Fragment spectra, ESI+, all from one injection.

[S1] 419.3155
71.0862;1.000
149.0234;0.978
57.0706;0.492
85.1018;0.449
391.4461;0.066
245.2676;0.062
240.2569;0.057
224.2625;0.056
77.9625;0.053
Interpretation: Not annotated. Retention time: 13.7 min.

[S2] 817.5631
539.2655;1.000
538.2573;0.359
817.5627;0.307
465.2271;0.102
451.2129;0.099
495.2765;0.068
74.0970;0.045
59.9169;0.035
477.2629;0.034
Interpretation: Unknown. Retention time: 13.7 min.

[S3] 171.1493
89.0714;1.000 = C3H9N2O+ loss of C6H10
72.0450;0.881 = C3H6NO+ loss of C6H13N
171.1493;0.867 = C9H19N2O+ precursor
83.0861;0.235 = C6H11+ loss of C3H8N2O
55.0549;0.094 = C4H7+
Interpretation: Likely formula C9H18N2O ([M+H]+, ion C9H19N2O+). Retention time: 13.8 min.
Candidates for C9H18N2O [M+H]+, with the chance of each: 3-Cyclohexyl-1,1-dimethylurea, CN(C)C(=O)NC1CCCCC1: 0.28; other: 0.72

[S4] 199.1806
74.0971;1.000 = C4H12N+
100.0762;0.299 = C5H10NO+ loss of C6H13N
199.1808;0.250 = C11H23N2O+ precursor
72.0451;0.069 = C3H6NO+
83.0862;0.068 = C6H11+
Interpretation: Likely formula C11H22N2O ([M+H]+, ion C11H23N2O+). Likely class: Organic carbonic acids and derivatives. Retention time: 13.8 min.
Candidates for C11H22N2O [M+H]+, with the chance of each: 3-cyclohexyl-1,1-diethylurea, CCN(CC)C(=O)NC1CCCCC1: 0.20; other: 0.80

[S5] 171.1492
89.0714;1.000 = C3H9N2O+ loss of C6H10
72.0450;0.881 = C3H6NO+ loss of C6H13N
171.1493;0.866 = C9H19N2O+ precursor
83.0861;0.258 = C6H11+ loss of C3H8N2O
55.0549;0.085 = C4H7+
Interpretation: Likely formula C9H18N2O ([M+H]+, ion C9H19N2O+). Retention time: 13.8 min.
Candidates for C9H18N2O [M+H]+, with the chance of each: 3-Cyclohexyl-1,1-dimethylurea, CN(C)C(=O)NC1CCCCC1: 0.28; other: 0.72

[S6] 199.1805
74.0970;1.000 = C4H12N+
100.0762;0.284 = C5H10NO+ loss of C6H13N
199.1808;0.270 = C11H23N2O+ precursor
83.0863;0.064 = C6H11+
72.0452;0.060 = C3H6NO+
Interpretation: Likely formula C11H22N2O ([M+H]+, ion C11H23N2O+). Likely class: Organic carbonic acids and derivatives. Retention time: 13.9 min.
Candidates for C11H22N2O [M+H]+, with the chance of each: 3-cyclohexyl-1,1-diethylurea, CCN(CC)C(=O)NC1CCCCC1: 0.20; other: 0.80

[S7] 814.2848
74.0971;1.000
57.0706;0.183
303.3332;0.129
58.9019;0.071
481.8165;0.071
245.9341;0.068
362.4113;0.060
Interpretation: Not annotated. Retention time: 13.9 min.

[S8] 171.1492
89.0714;1.000 = C3H9N2O+ loss of C6H10
171.1493;0.855 = C9H19N2O+ precursor
72.0450;0.849 = C3H6NO+ loss of C6H13N
83.0861;0.268 = C6H11+ loss of C3H8N2O
55.0550;0.082 = C4H7+
Interpretation: Likely formula C9H18N2O ([M+H]+, ion C9H19N2O+). Retention time: 13.9 min.
Candidates for C9H18N2O [M+H]+, with the chance of each: 3-Cyclohexyl-1,1-dimethylurea, CN(C)C(=O)NC1CCCCC1: 0.28; other: 0.72

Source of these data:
Species: Tolypothrix tenuis SAG 94.79
Mass spectrometer: Q Exactive HF
Run details: extract: solid phase extraction; setting: shaking flask culture; material: culture supernatant
Dataset: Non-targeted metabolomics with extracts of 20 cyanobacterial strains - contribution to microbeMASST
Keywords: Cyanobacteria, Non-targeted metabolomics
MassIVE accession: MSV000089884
